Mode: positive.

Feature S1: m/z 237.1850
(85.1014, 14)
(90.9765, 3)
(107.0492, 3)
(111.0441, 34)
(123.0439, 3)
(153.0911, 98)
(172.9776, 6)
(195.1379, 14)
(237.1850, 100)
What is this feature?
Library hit: 2-n-hexyl-5-n-propylresorcinol; C15H24O2; [M+H]+; CCCCCCc1c(O)cc(CCC)cc1O. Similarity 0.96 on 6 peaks. Observed at 5.0 min.
Peaks:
85.1014: C6H13+
107.0492: C7H7O+
111.0441: C6H7O2+
123.0439: C7H7O2+
153.0911: C9H13O2+
195.1379: C12H19O2+
237.1850: precursor

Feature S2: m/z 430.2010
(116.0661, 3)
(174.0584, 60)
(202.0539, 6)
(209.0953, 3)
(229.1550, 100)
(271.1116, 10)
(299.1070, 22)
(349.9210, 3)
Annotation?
Likely formula C19H31N3O6S ([M+H]+, ion C19H32N3O6S+). Class: Carboxylic acids and derivatives. (p = 0.92). Observed at 3.2 min.
Peaks:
174.0584: C7H12NO2S+
202.0539: C8H12NO3S+
229.1550: C11H21N2O3+
271.1116: C12H19N2O3S+
299.1070: C13H19N2O4S+

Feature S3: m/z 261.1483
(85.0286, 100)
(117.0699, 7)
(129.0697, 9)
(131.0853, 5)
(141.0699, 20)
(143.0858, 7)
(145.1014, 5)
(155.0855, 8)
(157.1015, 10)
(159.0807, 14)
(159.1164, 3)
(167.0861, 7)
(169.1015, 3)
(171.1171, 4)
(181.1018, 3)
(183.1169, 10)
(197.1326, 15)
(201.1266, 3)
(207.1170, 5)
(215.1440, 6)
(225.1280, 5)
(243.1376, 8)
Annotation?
The ion is C16H21O3+. (p = 1.00). Observed at 4.2 min.
Peaks:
85.0286: C4H5O2+
117.0699: C9H9+
129.0697: C10H9+
131.0853: C10H11+
141.0699: C11H9+
143.0858: C11H11+
145.1014: C11H13+
155.0855: C12H11+
157.1015: C12H13+
159.0807: C11H11O+
167.0861: C13H11+
183.1169: C14H15+
197.1326: C15H17+
207.1170: C16H15+
215.1440: C15H19O+
225.1280: C16H17O+
243.1376: C16H19O2+

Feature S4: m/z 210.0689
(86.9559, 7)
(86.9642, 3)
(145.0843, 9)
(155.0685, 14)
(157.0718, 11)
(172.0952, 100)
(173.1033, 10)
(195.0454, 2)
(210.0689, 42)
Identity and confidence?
No confident match or formula. Observed at 3.4 min.

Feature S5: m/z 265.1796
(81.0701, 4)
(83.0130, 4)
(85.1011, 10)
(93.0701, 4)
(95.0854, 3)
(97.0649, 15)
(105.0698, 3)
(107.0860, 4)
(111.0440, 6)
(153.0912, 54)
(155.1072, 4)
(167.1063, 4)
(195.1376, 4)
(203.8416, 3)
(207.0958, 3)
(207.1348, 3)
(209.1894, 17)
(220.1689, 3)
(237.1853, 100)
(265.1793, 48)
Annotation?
The ion is C16H25O3+. (p = 0.96). Observed at 4.4 min.
Peaks:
85.1011: C6H13+
97.0649: C6H9O+
107.0860: C8H11+
111.0440: C6H7O2+
153.0912: C9H13O2+
155.1072: C9H15O2+
209.1894: C14H25O+
237.1853: C15H25O2+
265.1793: precursor

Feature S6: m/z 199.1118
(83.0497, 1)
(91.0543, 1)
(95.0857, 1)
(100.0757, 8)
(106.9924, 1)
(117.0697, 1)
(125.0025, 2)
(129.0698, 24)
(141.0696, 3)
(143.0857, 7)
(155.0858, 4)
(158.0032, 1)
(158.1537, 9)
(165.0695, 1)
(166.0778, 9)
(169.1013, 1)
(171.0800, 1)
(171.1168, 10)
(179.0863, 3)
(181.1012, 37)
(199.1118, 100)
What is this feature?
The ion is C14H15O+. (p = 1.00). Observed at 4.2 min.
Peaks:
129.0698: C10H9+
141.0696: C11H9+
143.0857: C11H11+
155.0858: C12H11+
166.0778: C13H10+•
171.1168: C13H15+
181.1012: C14H13+
199.1118: precursor

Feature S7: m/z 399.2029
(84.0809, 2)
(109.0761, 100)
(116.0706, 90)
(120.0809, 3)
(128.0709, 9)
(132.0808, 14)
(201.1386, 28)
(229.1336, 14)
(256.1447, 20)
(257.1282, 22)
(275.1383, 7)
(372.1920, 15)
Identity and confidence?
Likely formula C21H26N4O4 ([M+H]+, ion C21H27N4O4+). Class: Carboxylic acids and derivatives. (p = 0.99). Observed at 3.3 min.
Peaks:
109.0761: C6H9N2+
116.0706: C5H10NO2+
128.0709: C6H10NO2+
132.0808: C9H10N+
201.1386: C13H17N2+
229.1336: C14H17N2O+
256.1447: C15H18N3O+
257.1282: C15H17N2O2+
275.1383: C15H19N2O3+
372.1920: C20H26N3O4+
Candidates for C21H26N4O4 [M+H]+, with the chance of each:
N#CCN1CCCC1C(=O)NC(Cc1ccccc1)C(=O)N1CCCC1C(=O)O (in silico) (17%)
not listed (83%)

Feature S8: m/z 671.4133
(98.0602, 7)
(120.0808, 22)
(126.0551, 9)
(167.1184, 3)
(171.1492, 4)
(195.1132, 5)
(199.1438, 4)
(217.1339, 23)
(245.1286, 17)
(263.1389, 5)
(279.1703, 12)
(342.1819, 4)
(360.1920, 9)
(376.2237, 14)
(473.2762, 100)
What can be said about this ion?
Likely formula C35H54N6O7 ([M+H]+, ion C35H55N6O7+). (p = 1.00). Observed at 3.1 min.
Peaks:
98.0602: C5H8NO+
120.0808: C8H10N+
126.0551: C6H8NO2+
171.1492: C9H19N2O+
195.1132: C10H15N2O2+
199.1438: C10H19N2O2+
217.1339: C13H17N2O+
245.1286: C14H17N2O2+
263.1389: C14H19N2O3+
279.1703: C15H23N2O3+
342.1819: C19H24N3O3+
360.1920: C19H26N3O4+
376.2237: C20H30N3O4+
473.2762: C25H37N4O5+
Candidates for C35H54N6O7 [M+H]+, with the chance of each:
CC(C)CC(NC(=O)C(Cc1ccccc1)NC(=O)C1CCCN1C(=O)C1CCCN1C(=O)C(NC(=O)C(N)C(C)C)C(C)C)C(=O)O (47%)
CCC(C)C(NC(=O)C(Cc1ccccc1)NC(=O)C1CCCN1C(=O)C1CCCN1C(=O)C(NC(=O)C(N)C(C)C)C(C)C)C(=O)O (in silico) (3%)
not listed (50%)

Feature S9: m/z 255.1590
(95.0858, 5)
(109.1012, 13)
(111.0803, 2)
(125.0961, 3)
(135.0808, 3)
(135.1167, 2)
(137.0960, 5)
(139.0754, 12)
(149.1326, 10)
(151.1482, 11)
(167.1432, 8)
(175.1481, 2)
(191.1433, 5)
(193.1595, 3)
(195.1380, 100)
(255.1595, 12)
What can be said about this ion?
The ion is C14H23O4+. (p = 0.99). Observed at 4.2 min.
Peaks:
95.0858: C7H11+
109.1012: C8H13+
137.0960: C9H13O+
139.0754: C8H11O2+
149.1326: C11H17+
151.1482: C11H19+
167.1432: C11H19O+
191.1433: C13H19O+
195.1380: C12H19O2+
255.1595: precursor

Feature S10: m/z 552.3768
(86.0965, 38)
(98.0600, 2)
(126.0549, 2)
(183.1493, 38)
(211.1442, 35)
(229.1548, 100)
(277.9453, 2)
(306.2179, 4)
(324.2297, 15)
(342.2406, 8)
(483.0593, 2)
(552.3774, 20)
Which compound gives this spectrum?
Likely formula C28H49N5O6 ([M+H]+, ion C28H50N5O6+). (p = 1.00). Observed at 3.1 min.
Peaks:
86.0965: C5H12N+
183.1493: C10H19N2O+
211.1442: C11H19N2O2+
229.1548: C11H21N2O3+
552.3774: precursor
Candidates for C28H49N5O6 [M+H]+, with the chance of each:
CC(C)CC(N)C(=O)N1CCCC1C(=O)NC(CC(C)C)C(=O)N1CCCC1C(=O)NC(CC(C)C)C(=O)O (33%)
CCC(C)C(N)C(=O)N1CCCC1C(=O)NC(C(=O)N1CCCC1C(=O)NC(C(=O)O)C(C)CC)C(C)CC (in silico) (10%)
not listed (57%)

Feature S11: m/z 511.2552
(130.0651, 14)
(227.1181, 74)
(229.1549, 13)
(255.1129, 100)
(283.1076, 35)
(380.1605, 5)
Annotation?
Likely formula C27H34N4O6 ([M+H]+, ion C27H35N4O6+). (p = 0.95). Observed at 3.5 min.
Peaks:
130.0651: C9H8N+
227.1181: C14H15N2O+
229.1549: C11H21N2O3+
255.1129: C15H15N2O2+
283.1076: C16H15N2O3+
380.1605: C21H22N3O4+

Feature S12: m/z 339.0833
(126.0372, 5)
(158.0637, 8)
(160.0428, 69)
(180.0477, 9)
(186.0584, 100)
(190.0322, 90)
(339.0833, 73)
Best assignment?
Formula C15H18N2O3S2, ion [M+H]+. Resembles Pyochelin Methyl Ester (COC(=O)C1CSC(C2CSC(c3ccccc3O)=N2)N1C) but not peak for peak; possibly an isomer. Observed at 5.0 min.
Peaks:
126.0372: C6H8NS+
158.0637: C7H12NOS+
160.0428: C6H10NO2S+
180.0477: C9H10NOS+
186.0584: C8H12NO2S+
190.0322: C10H8NOS+
339.0833: precursor

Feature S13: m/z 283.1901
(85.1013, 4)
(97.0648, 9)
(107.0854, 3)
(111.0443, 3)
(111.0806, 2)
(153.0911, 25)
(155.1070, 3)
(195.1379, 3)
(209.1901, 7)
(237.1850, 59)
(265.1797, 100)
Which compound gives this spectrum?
Likely formula C16H26O4 ([M+H]+, ion C16H27O4+). (p = 1.00). Observed at 4.4 min.
Peaks:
97.0648: C6H9O+
153.0911: C9H13O2+
209.1901: C14H25O+
237.1850: C15H25O2+
265.1797: C16H25O3+

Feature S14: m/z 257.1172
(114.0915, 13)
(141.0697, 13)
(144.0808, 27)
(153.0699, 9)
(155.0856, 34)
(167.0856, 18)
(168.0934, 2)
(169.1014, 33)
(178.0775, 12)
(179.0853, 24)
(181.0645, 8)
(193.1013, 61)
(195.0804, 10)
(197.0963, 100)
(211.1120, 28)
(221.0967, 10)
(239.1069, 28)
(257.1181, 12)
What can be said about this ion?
The ion is C16H17O3+. (p = 1.00). Observed at 4.1 min.
Peaks:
141.0697: C11H9+
153.0699: C12H9+
155.0856: C12H11+
167.0856: C13H11+
169.1014: C13H13+
178.0775: C14H10+•
179.0853: C14H11+
181.0645: C13H9O+
193.1013: C15H13+
195.0804: C14H11O+
197.0963: C14H13O+
211.1120: C15H15O+
221.0967: C16H13O+
239.1069: C16H15O2+
257.1181: precursor

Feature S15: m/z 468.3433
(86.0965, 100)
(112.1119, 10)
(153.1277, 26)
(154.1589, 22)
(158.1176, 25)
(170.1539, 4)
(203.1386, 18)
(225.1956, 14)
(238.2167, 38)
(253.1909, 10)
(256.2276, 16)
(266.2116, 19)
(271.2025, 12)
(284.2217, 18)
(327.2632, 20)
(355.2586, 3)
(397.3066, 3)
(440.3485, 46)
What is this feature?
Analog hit: Xefoampeptide B | CCCCCCCC1CC(=O)NC(CC(C)C)C(=O)NC(CC(C)C)C(=O)NC(C(C)C)C(=O)O1 | [M+H]+ | delta -28.0313 | -C2H4. 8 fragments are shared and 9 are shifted. Formula C25H45N3O5, [M+H]+. Treat the relationship as a lead only. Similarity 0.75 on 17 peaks. Observed at 5.1 min.
Peaks:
112.1119: C7H14N+
153.1277: C10H17O+
154.1589: C10H20N+
158.1176: C8H16NO2+
170.1539: C10H20NO+
203.1386: C9H19N2O3+
225.1956: C13H25N2O+
238.2167: C15H28NO+
253.1909: C14H25N2O2+
256.2276: C15H30NO2+
266.2116: C16H28NO2+
271.2025: C14H27N2O3+
284.2217: C16H30NO3+
327.2632: C18H35N2O3+
355.2586: C19H35N2O4+
397.3066: C22H41N2O4+
440.3485: C24H46N3O4+

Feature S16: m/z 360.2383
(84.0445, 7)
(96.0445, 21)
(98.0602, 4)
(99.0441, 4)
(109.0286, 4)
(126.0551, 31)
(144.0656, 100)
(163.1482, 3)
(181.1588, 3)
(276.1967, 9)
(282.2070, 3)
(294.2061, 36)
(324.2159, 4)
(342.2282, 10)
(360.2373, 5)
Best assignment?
The ion is C18H34NO6+. (p = 1.00). Observed at 3.4 min.
Peaks:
84.0445: C4H6NO+
96.0445: C5H6NO+
99.0441: C5H7O2+
126.0551: C6H8NO2+
144.0656: C6H10NO3+
276.1967: C17H26NO2+
294.2061: C17H28NO3+
324.2159: C18H30NO4+
342.2282: C18H32NO5+
360.2373: precursor

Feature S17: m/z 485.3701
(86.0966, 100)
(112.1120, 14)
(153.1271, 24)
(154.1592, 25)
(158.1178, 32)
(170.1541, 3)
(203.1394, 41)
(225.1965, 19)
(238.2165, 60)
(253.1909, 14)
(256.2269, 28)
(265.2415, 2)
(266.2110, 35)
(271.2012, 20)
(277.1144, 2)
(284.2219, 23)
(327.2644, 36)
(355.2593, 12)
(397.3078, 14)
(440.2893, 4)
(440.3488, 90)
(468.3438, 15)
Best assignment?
Likely formula C25H45N3O5 ([M+NH4]+, ion C25H49N4O5+). (p = 0.99). Observed at 5.1 min.
Peaks:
86.0966: C5H12N+
112.1120: C7H14N+
153.1271: C10H17O+
154.1592: C10H20N+
158.1178: C8H16NO2+
203.1394: C9H19N2O3+
225.1965: C13H25N2O+
238.2165: C15H28NO+
253.1909: C14H25N2O2+
256.2269: C15H30NO2+
266.2110: C16H28NO2+
271.2012: C14H27N2O3+
284.2219: C16H30NO3+
327.2644: C18H35N2O3+
355.2593: C19H35N2O4+
397.3078: C22H41N2O4+
440.3488: C24H46N3O4+
468.3438: C25H46N3O5+
Candidates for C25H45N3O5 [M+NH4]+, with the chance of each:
CCCCCCCC1CC(=O)NC(CC(C)C)C(=O)NC(CC(C)C)C(=O)NC(C)C(=O)O1 (in silico) (13%)
CCCCCCCC1CC(=O)NC(CC(C)C)C(=O)NC(C)C(=O)NC(CC(C)C)C(=O)O1 (in silico) (6%)
not listed (81%)

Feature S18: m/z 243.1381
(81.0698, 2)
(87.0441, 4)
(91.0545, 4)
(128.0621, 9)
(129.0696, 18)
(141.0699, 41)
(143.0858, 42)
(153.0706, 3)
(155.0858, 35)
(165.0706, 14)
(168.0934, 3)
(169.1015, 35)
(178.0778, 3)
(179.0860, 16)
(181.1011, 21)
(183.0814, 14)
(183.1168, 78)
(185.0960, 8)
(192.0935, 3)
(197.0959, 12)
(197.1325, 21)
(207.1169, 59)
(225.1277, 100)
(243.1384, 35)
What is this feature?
The ion is C16H19O2+. (p = 1.00). Observed at 4.0 min.
Peaks:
87.0441: C4H7O2+
129.0696: C10H9+
141.0699: C11H9+
143.0858: C11H11+
155.0858: C12H11+
165.0706: C13H9+
169.1015: C13H13+
179.0860: C14H11+
181.1011: C14H13+
183.0814: C13H11O+
183.1168: C14H15+
185.0960: C13H13O+
197.0959: C14H13O+
197.1325: C15H17+
207.1169: C16H15+
225.1277: C16H17O+
243.1384: precursor

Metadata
Organism or sample type: Bacillus subtilis
Mass spectrometer: Q Exactive
Time: 96 h
Medium: LB agar
Genotype: wild type
Study: Pseud Bac timecourse 2
